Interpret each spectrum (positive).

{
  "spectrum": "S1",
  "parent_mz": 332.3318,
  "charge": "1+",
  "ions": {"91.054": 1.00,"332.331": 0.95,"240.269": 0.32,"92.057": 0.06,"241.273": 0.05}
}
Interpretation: [M]+ of C23H42N: Benzyl-dimethyl-tetradecylammonium, CCCCCCCCCCCCCC[N+](C)(C)Cc1ccccc1, or an isomer much like it. Class: Benzene and substituted derivatives. Retention 786 s.
Annotated peaks: 332.331: precursor | 240.269: C16H34N+ (C7H8 lost) | 91.054: C7H7+
Chance of each structure for C23H42N [M]+: Benzyl-dimethyl-tetradecylammonium, CCCCCCCCCCCCCC[N+](C)(C)Cc1ccccc1, p=94% | not listed, p=6%

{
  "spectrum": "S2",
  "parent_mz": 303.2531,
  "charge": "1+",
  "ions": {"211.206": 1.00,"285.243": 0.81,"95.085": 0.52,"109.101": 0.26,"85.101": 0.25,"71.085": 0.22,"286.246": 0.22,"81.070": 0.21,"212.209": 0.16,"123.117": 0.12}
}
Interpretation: Tentative: MG 14:0 (C17H34O4, [M+H]+). (monoacylglycerol). Retention 781 s.
Annotated peaks: 285.243: C17H33O3+ (H2O lost) | 211.206: C14H27O+ (C3H8O3 lost) | 123.117: C9H15+ | 109.101: C8H13+ | 95.085: C7H11+ | 85.101: C6H13+ | 81.070: C6H9+

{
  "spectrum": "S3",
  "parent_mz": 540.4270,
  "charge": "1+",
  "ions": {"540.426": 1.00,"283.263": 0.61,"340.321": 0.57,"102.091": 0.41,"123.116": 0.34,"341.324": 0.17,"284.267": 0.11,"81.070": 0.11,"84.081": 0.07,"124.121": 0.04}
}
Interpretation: Likely formula C31H57NO6 ([M+H]+, ion C31H58NO6+). Class: Fatty Acyls. Retention 841 s.
Annotated peaks: 540.426: precursor | 340.321: C21H42NO2+ | 283.263: C18H35O2+ | 123.116: C9H15+ | 102.091: C5H12NO+ | 84.081: C5H10N+ | 81.070: C6H9+
Chance of each structure for C31H57NO6 [M+H]+: CCCCCCCCCCCCCCCC(=O)OCCN1C(C)(C)CC(OC(=O)CCC(=O)O)CC1(C)C (in silico), p=23% | not listed, p=77%

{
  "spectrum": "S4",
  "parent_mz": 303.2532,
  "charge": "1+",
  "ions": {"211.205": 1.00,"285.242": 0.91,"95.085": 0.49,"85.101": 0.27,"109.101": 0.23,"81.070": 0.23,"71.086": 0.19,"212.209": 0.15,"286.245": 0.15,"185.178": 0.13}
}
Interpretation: [M+H]+ of C17H34O4. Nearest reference: MG 14:0; the fit is partial. Compound class: monoacylglycerol. Retention 782 s.
Annotated peaks: 285.242: C17H33O3+ (H2O lost) | 211.205: C14H27O+ (C3H8O3 lost) | 109.101: C8H13+ | 95.085: C7H11+ | 85.101: C6H13+ | 81.070: C6H9+

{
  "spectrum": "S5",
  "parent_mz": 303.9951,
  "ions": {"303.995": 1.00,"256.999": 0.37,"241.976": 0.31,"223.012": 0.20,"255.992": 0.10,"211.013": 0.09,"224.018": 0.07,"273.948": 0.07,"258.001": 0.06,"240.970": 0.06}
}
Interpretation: Unassigned. Retention 644 s.

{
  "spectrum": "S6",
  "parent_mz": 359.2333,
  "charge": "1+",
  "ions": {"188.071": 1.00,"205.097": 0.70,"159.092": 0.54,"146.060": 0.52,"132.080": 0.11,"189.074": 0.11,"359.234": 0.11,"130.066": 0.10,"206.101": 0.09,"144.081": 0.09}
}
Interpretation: Neutral formula C21H30N2O3 ([M+H]+); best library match C10:0 N-Acyl Tryptophan, SMILES c1cccc2c(CC(NC(=O)CCCCCCCCC)C(=O)O)c[nH]c12. Retention 664 s.
Annotated peaks: 359.234: precursor | 205.097: C11H13N2O2+ (*NC(Cc1c[nH]c2ccccc12)C(=O)O) | 188.071: C11H10NO2+ (*C(Cc1c[nH]c2ccccc12)C(=O)O) | 159.092: C10H11N2+ tryptophan immonium | 146.060: C9H8NO+ | 144.081: C10H10N+ | 132.080: C9H10N+ (*Cc1c[nH]c2ccccc12) | 130.066: C9H8N+ indolylmethyl (quinolinium)

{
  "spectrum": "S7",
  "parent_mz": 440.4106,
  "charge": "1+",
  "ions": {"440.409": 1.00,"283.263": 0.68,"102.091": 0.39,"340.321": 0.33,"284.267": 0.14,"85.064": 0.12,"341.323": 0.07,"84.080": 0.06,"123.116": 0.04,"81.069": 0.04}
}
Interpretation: Likely formula C27H53NO3 ([M+H]+, ion C27H54NO3+). Class: Fatty Acyls. Retention 820 s.
Annotated peaks: 440.409: precursor | 340.321: C21H42NO2+ | 283.263: C18H35O2+ | 123.116: C9H15+ | 102.091: C5H12NO+ | 85.064: C5H9O+ | 84.080: C5H10N+ | 81.069: C6H9+
Chance of each structure for C27H53NO3 [M+H]+: CCCCCCCCCCCCCCCC(=O)OCCN1C(C)(C)CC(O)CC1(C)C (in silico), p=21% | not listed, p=79%

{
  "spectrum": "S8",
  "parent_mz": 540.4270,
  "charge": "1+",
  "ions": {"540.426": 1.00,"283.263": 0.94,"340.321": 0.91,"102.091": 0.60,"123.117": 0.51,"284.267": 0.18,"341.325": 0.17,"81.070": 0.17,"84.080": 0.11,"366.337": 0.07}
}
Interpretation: Likely formula C31H57NO6 ([M+H]+, ion C31H58NO6+). Class: Fatty Acyls. Retention 840 s.
Annotated peaks: 540.426: precursor | 366.337: C23H44NO2+ | 340.321: C21H42NO2+ | 283.263: C18H35O2+ | 123.117: C9H15+ | 102.091: C5H12NO+ | 84.080: C5H10N+ | 81.070: C6H9+
Chance of each structure for C31H57NO6 [M+H]+: CCCCCCCCCCCCCCCC(=O)OCCN1C(C)(C)CC(OC(=O)CCC(=O)O)CC1(C)C (in silico), p=23% | not listed, p=77%

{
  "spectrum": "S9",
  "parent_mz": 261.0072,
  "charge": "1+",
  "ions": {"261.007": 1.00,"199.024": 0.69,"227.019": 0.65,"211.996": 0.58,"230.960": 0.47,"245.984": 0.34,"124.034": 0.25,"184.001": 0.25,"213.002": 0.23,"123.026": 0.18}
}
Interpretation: The ion is C10H13O2S3+. Class: Organooxygen compounds. Retention 630 s.
Annotated peaks: 261.007: precursor | 245.984: C9H10O2S3+• | 230.960: C8H7O2S3+ (C2H6 lost) | 227.019: C10H11O2S2+ (H2S lost) | 211.996: C9H8O2S2+• | 199.024: C9H11OS2+ (CH2OS lost) | 184.001: C8H8OS2+• | 124.034: C7H8S+• | 123.026: C7H7S+

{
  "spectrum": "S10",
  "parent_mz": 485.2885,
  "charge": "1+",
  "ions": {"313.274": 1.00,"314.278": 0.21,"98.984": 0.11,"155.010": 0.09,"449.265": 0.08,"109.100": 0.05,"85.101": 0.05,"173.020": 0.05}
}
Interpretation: Lipid LPG 16:0 (C22H45O9P, [M+H]+), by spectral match. Class: lysophosphatidylglycerol. Retention 698 s.
Annotated peaks: 449.265: C22H42O7P+ (2 H2O lost) | 313.274: C19H37O3+ | 173.020: C3H10O6P+ | 155.010: C3H8O5P+ | 109.100: C8H13+

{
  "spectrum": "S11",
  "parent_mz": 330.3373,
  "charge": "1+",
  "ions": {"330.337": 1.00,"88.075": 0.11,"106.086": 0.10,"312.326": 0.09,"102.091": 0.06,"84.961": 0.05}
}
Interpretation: The ion is C20H44NO2+. Class: Fatty Acyls. Retention 718 s.
Annotated peaks: 330.337: precursor | 312.326: C20H42NO+ (H2O lost)

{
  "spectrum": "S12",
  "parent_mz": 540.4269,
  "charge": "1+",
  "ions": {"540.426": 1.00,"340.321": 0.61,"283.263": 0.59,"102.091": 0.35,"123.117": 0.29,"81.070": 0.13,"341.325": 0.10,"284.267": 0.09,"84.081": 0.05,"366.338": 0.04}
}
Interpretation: Likely formula C31H57NO6 ([M+H]+, ion C31H58NO6+). Class: Fatty Acyls. Retention 825 s.
Annotated peaks: 540.426: precursor | 340.321: C21H42NO2+ | 283.263: C18H35O2+ | 123.117: C9H15+ | 102.091: C5H12NO+ | 84.081: C5H10N+ | 81.070: C6H9+
Chance of each structure for C31H57NO6 [M+H]+: CCCCCCCCCCCCCCCC(=O)OCCN1C(C)(C)CC(OC(=O)CCC(=O)O)CC1(C)C (in silico), p=23% | not listed, p=77%

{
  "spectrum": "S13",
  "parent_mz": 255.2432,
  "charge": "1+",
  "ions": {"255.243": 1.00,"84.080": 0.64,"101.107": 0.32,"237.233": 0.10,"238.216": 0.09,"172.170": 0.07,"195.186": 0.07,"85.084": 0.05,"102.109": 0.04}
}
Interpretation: The ion is C15H31N2O+. Retention 666 s.
Annotated peaks: 255.243: precursor | 238.216: C15H28NO+ (NH3 lost) | 237.233: C15H29N2+ (H2O lost) | 195.186: C12H23N2+ (C3H8O lost) | 172.170: C10H22NO+ (C5H9N lost) | 101.107: C5H13N2+ | 84.080: C5H10N+

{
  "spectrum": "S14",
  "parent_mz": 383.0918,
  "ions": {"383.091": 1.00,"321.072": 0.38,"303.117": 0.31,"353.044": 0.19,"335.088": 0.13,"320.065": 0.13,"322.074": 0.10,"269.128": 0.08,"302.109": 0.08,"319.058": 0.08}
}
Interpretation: Unknown. Retention 625 s.

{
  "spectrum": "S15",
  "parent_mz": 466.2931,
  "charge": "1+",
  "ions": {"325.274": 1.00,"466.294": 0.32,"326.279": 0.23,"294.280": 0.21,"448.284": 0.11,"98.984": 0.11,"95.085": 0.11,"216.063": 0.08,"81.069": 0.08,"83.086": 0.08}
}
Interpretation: LPE 17:1, C22H44NO7P, [M+H]+; lysophosphatidylethanolamine by its class-specific fragments. Retention 685 s.
Annotated peaks: 466.294: precursor | 325.274: C20H37O3+ | 216.063: C5H15NO6P+ | 98.984: H4O4P+ | 95.085: C7H11+ | 83.086: C6H11+ | 81.069: C6H9+

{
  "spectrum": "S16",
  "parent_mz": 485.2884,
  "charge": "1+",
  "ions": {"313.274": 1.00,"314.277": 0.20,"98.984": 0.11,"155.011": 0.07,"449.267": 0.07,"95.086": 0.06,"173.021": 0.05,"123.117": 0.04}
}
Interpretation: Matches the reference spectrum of LPG 16:0: C22H45O9P, ion [M+H]+. Compound class: lysophosphatidylglycerol. Retention 697 s.
Annotated peaks: 449.267: C22H42O7P+ (2 H2O lost) | 313.274: C19H37O3+ | 173.021: C3H10O6P+ | 155.011: C3H8O5P+

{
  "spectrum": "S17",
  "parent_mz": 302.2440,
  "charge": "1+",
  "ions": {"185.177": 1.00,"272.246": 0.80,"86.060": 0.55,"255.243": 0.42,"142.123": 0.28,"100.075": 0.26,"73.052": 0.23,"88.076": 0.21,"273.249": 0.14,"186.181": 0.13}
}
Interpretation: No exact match. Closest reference: Fragin, CCCCCCCC(=O)NCC(C(C)C)[N+]([O-])=NO ([M+H]+ 274.2125), shifted by +28.0313 (+C2H4). Formula C15H31N3O3, [M+H]+. Suggests C2H4 more (chain two carbons longer, or two methyls). Retention 665 s.
Annotated peaks: 142.123: C8H16NO+ | 100.075: C5H10NO+ | 88.076: C4H10NO+ | 86.060: C4H8NO+

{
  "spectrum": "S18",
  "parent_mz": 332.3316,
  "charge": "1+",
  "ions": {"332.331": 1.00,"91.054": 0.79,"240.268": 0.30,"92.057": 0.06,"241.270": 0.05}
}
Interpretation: [M]+ of C23H42N: Benzyl-dimethyl-tetradecylammonium, CCCCCCCCCCCCCC[N+](C)(C)Cc1ccccc1, or an isomer much like it. Class: Benzene and substituted derivatives. Retention 784 s.
Annotated peaks: 332.331: precursor | 240.268: C16H34N+ (C7H8 lost) | 91.054: C7H7+
Chance of each structure for C23H42N [M]+: Benzyl-dimethyl-tetradecylammonium, CCCCCCCCCCCCCC[N+](C)(C)Cc1ccccc1, p=95% | not listed, p=5%

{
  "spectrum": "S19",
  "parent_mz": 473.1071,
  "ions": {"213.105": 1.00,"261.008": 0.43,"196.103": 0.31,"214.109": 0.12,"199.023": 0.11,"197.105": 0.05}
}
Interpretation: No annotation. Retention 722 s.

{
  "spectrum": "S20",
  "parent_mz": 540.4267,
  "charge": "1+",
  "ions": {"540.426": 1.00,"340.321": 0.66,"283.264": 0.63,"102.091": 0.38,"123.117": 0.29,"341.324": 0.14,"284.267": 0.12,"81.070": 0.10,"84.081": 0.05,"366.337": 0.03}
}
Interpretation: Likely formula C31H57NO6 ([M+H]+, ion C31H58NO6+). Class: Fatty Acyls. Retention 826 s.
Annotated peaks: 540.426: precursor | 366.337: C23H44NO2+ | 340.321: C21H42NO2+ | 283.264: C18H35O2+ | 123.117: C9H15+ | 102.091: C5H12NO+ | 84.081: C5H10N+ | 81.070: C6H9+
Chance of each structure for C31H57NO6 [M+H]+: CCCCCCCCCCCCCCCC(=O)OCCN1C(C)(C)CC(OC(=O)CCC(=O)O)CC1(C)C (in silico), p=23% | not listed, p=77%

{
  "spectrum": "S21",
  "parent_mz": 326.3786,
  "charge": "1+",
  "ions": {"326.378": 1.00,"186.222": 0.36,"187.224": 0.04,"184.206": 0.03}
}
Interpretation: [M]+ of C22H48N: Didecyl-dimethylammonium, CCCCCCCCCC[N+](C)(C)CCCCCCCCCC, or an isomer much like it. Class: Organonitrogen compounds. Retention 841 s.
Annotated peaks: 326.378: precursor | 186.222: C12H28N+ | 184.206: C12H26N+
Chance of each structure for C22H48N [M]+: Didecyl-dimethylammonium, CCCCCCCCCC[N+](C)(C)CCCCCCCCCC, p=96% | not listed, p=4%

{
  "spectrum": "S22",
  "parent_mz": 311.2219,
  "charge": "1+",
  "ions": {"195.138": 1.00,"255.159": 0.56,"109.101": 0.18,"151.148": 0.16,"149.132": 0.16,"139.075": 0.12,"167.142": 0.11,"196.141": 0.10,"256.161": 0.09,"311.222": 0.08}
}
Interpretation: The ion is C18H31O4+. Retention 749 s.
Annotated peaks: 311.222: precursor | 255.159: C14H23O4+ (C4H8 lost) | 195.138: C12H19O2+ | 167.142: C11H19O+ | 151.148: C11H19+ | 149.132: C11H17+ | 139.075: C8H11O2+ | 109.101: C8H13+

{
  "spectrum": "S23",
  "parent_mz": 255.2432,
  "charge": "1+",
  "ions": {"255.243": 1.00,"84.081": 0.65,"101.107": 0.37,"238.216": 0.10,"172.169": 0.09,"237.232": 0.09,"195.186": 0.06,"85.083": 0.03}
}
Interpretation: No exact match. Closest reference: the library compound, CCCCCCCCCC(=O)NCCCCCN ([M+H]+ 257.2587), shifted by -2.0157 (-H2). Ion C15H31N2O+, neutral C15H30N2O. Likely change: two fewer hydrogens (one more ring or double bond). The link is tentative. Co-elutes with S17, which gives this ion as a fragment: possibly formed in the source. Retention 667 s.
Annotated peaks: 255.243: precursor | 238.216: C15H28NO+ (NH3 lost) | 172.169: C10H22NO+ (C5H9N lost) | 101.107: C5H13N2+ | 84.081: C5H10N+

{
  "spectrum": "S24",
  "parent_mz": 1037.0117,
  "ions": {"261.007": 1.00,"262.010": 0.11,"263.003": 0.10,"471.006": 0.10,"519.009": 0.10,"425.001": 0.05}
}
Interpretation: No annotation. Retention 632 s.

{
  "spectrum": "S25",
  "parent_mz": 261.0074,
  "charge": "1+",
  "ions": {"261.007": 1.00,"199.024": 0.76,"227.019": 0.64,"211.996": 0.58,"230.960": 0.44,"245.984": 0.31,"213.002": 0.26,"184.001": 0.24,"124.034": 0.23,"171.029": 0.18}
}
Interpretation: Likely formula C10H12O2S3 ([M+H]+, ion C10H13O2S3+). Class: Organooxygen compounds. Retention 631 s.
Annotated peaks: 261.007: precursor | 245.984: C9H10O2S3+• | 230.960: C8H7O2S3+ (C2H6 lost) | 227.019: C10H11O2S2+ (H2S lost) | 211.996: C9H8O2S2+• | 199.024: C9H11OS2+ (CH2OS lost) | 184.001: C8H8OS2+• | 171.029: C8H11S2+ (C2H2O2S lost) | 124.034: C7H8S+•
Chance of each structure for C10H12O2S3 [M+H]+: CSC1=C(C)C(=O)C(SC)=C(SC)C1=O, p=30% | CSC1=C(C)C(SC)=C(SC)C(=O)C1=O (in silico), p=3% | not listed, p=67%

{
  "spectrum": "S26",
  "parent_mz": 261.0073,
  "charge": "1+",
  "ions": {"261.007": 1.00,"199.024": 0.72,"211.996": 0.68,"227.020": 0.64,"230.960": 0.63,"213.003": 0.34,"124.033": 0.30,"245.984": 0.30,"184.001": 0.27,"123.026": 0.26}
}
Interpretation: Likely formula C10H12O2S3 ([M+H]+, ion C10H13O2S3+). Class: Organooxygen compounds. Retention 756 s.
Annotated peaks: 261.007: precursor | 230.960: C8H7O2S3+ (C2H6 lost) | 227.020: C10H11O2S2+ (H2S lost) | 213.003: C9H9O2S2+ (CH4S lost) | 211.996: C9H8O2S2+• | 199.024: C9H11OS2+ (CH2OS lost) | 184.001: C8H8OS2+• | 124.033: C7H8S+• | 123.026: C7H7S+
Chance of each structure for C10H12O2S3 [M+H]+: CSC1=C(C)C(=O)C(SC)=C(SC)C1=O, p=30% | CSC1=C(C)C(SC)=C(SC)C(=O)C1=O (in silico), p=3% | not listed, p=67%

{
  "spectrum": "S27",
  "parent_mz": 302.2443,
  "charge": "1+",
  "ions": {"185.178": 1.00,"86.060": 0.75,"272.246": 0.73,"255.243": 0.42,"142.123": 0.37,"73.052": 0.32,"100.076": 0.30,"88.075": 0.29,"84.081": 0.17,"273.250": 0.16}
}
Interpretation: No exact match. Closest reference: Fragin, CCCCCCCC(=O)NCC(C(C)C)[N+]([O-])=NO ([M+H]+ 274.2125), shifted by +28.0313 (+C2H4). Likely C15H31N3O3, observed as [M+H]+. Likely change: C2H4 more (chain two carbons longer, or two methyls). Retention 680 s.
Annotated peaks: 142.123: C8H16NO+ | 100.076: C5H10NO+ | 88.075: C4H10NO+ | 86.060: C4H8NO+ | 84.081: C5H10N+

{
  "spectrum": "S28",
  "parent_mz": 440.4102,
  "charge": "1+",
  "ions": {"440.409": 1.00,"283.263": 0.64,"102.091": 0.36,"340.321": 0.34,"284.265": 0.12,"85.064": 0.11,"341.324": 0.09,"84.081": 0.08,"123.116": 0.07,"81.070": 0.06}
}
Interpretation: Likely formula C27H53NO3 ([M+H]+, ion C27H54NO3+). Retention 806 s.
Annotated peaks: 440.409: precursor | 340.321: C21H42NO2+ | 283.263: C18H35O2+ | 123.116: C9H15+ | 102.091: C5H12NO+ | 85.064: C5H9O+ | 84.081: C5H10N+ | 81.070: C6H9+
Chance of each structure for C27H53NO3 [M+H]+: CCCCCCCCCCCCCCCC(=O)OCCN1C(C)(C)CC(O)CC1(C)C (in silico), p=20% | not listed, p=80%

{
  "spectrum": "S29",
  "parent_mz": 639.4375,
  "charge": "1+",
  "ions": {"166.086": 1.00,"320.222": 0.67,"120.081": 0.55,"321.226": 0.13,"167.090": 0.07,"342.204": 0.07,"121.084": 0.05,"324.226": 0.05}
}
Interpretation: The ion is C38H59N2O6+. Class: Carboxylic acids and derivatives. Retention 680 s.
Annotated peaks: 320.222: C19H30NO3+ | 166.086: C9H12NO2+ | 120.081: C8H10N+

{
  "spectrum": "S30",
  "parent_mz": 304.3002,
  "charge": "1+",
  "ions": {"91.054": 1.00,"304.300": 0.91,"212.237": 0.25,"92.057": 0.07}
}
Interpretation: [M]+ of C21H38N: Benzododecinium, CCCCCCCCCCCC[N+](C)(C)Cc1ccccc1, or an isomer much like it. Class: Benzene and substituted derivatives. Retention 705 s.
Annotated peaks: 304.300: precursor | 212.237: C14H30N+ (C7H8 lost) | 91.054: C7H7+
Chance of each structure for C21H38N [M]+: Benzododecinium, CCCCCCCCCCCC[N+](C)(C)Cc1ccccc1, p=92% | not listed, p=8%

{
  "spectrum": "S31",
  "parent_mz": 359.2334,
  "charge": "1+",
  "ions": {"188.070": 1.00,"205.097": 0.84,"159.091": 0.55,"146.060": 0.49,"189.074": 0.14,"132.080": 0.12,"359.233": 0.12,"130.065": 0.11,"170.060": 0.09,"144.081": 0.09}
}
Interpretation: Level 2: C10:0 N-Acyl Tryptophan | C21H30N2O3 | [M+H]+ | CCCCCCCCCC(=O)NC(Cc1c[nH]c2ccccc12)C(=O)O. Retention 661 s.
Annotated peaks: 359.233: precursor | 205.097: C11H13N2O2+ (*NC(Cc1c[nH]c2ccccc12)C(=O)O) | 188.070: C11H10NO2+ (*C(Cc1c[nH]c2ccccc12)C(=O)O) | 170.060: C11H8NO+ | 159.091: C10H11N2+ tryptophan immonium | 146.060: C9H8NO+ | 144.081: C10H10N+ | 132.080: C9H10N+ (*Cc1c[nH]c2ccccc12) | 130.065: C9H8N+ indolylmethyl (quinolinium)

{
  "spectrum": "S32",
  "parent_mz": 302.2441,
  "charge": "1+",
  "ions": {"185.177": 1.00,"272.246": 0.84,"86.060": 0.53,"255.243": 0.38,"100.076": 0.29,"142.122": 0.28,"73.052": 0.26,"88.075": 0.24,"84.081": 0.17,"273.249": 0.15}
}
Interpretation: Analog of Fragin (CCCCCCCC(=O)NCC(C(C)C)[N+]([O-])=NO); mass difference +28.0313, +C2H4. That gives C15H31N3O3 ([M+H]+). Most simply C2H4 more (chain two carbons longer, or two methyls), position undetermined. Retention 680 s.
Annotated peaks: 142.122: C8H16NO+ | 100.076: C5H10NO+ | 88.075: C4H10NO+ | 86.060: C4H8NO+ | 84.081: C5H10N+

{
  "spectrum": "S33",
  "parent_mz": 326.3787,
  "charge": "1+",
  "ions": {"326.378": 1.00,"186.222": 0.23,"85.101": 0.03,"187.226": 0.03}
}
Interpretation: The ion is C22H48N+. Class: Organonitrogen compounds. Retention 828 s.
Annotated peaks: 326.378: precursor | 186.222: C12H28N+ | 85.101: C6H13+

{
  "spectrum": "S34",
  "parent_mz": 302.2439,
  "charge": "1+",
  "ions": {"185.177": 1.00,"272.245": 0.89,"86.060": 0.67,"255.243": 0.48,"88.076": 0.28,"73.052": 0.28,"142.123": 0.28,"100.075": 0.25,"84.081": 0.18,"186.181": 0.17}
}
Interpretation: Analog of Fragin (CCCCCCCC(=O)NCC(C(C)C)[N+]([O-])=NO); mass difference +28.0313, +C2H4. That gives C15H31N3O3 ([M+H]+). Probably C2H4 more (chain two carbons longer, or two methyls); the site is not known. Retention 664 s.
Annotated peaks: 142.123: C8H16NO+ | 100.075: C5H10NO+ | 88.076: C4H10NO+ | 86.060: C4H8NO+ | 84.081: C5H10N+

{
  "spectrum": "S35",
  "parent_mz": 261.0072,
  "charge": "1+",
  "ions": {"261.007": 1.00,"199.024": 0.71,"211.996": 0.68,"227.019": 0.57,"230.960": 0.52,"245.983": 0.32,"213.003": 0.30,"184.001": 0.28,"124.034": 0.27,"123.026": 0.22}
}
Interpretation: Likely formula C10H12O2S3 ([M+H]+, ion C10H13O2S3+). Class: Organooxygen compounds. Retention 758 s.
Annotated peaks: 261.007: precursor | 245.983: C9H10O2S3+• | 230.960: C8H7O2S3+ (C2H6 lost) | 227.019: C10H11O2S2+ (H2S lost) | 213.003: C9H9O2S2+ (CH4S lost) | 211.996: C9H8O2S2+• | 199.024: C9H11OS2+ (CH2OS lost) | 184.001: C8H8OS2+• | 124.034: C7H8S+• | 123.026: C7H7S+
Chance of each structure for C10H12O2S3 [M+H]+: CSC1=C(C)C(=O)C(SC)=C(SC)C1=O, p=30% | CSC1=C(C)C(SC)=C(SC)C(=O)C1=O (in silico), p=3% | not listed, p=67%

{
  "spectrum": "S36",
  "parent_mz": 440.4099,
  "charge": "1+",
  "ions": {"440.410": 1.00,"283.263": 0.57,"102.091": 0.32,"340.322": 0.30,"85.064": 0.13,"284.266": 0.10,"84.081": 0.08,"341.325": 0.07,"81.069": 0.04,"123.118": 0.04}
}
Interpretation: Likely formula C27H53NO3 ([M+H]+, ion C27H54NO3+). Class: Fatty Acyls. Retention 805 s.
Annotated peaks: 440.410: precursor | 283.263: C18H35O2+ | 102.091: C5H12NO+ | 85.064: C5H9O+ | 84.081: C5H10N+ | 81.069: C6H9+
Chance of each structure for C27H53NO3 [M+H]+: CCCCCCCCCCCCCCCC(=O)OCCN1C(C)(C)CC(O)CC1(C)C (in silico), p=21% | not listed, p=79%

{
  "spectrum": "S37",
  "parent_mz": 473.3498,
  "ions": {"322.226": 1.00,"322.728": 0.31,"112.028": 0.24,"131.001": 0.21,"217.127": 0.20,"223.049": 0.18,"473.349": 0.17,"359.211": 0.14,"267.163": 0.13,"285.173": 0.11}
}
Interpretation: Not annotated. Retention 780 s.

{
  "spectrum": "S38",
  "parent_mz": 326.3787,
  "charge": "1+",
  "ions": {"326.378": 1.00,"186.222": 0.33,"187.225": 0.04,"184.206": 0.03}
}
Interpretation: [M]+ of C22H48N: Didecyl-dimethylammonium, CCCCCCCCCC[N+](C)(C)CCCCCCCCCC, or an isomer much like it. Class: Organonitrogen compounds. Retention 829 s.
Annotated peaks: 326.378: precursor | 186.222: C12H28N+ | 184.206: C12H26N+
Chance of each structure for C22H48N [M]+: Didecyl-dimethylammonium, CCCCCCCCCC[N+](C)(C)CCCCCCCCCC, p=96% | not listed, p=4%

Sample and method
Organism: Burkholderia
Acquired on: impact
Sample: strain: Burkholderia cenocepacia K56-2; genotype: hmgA variant; medium: LB; extract: ethyl acetate
Title: Burkholderia trimethoprim LB
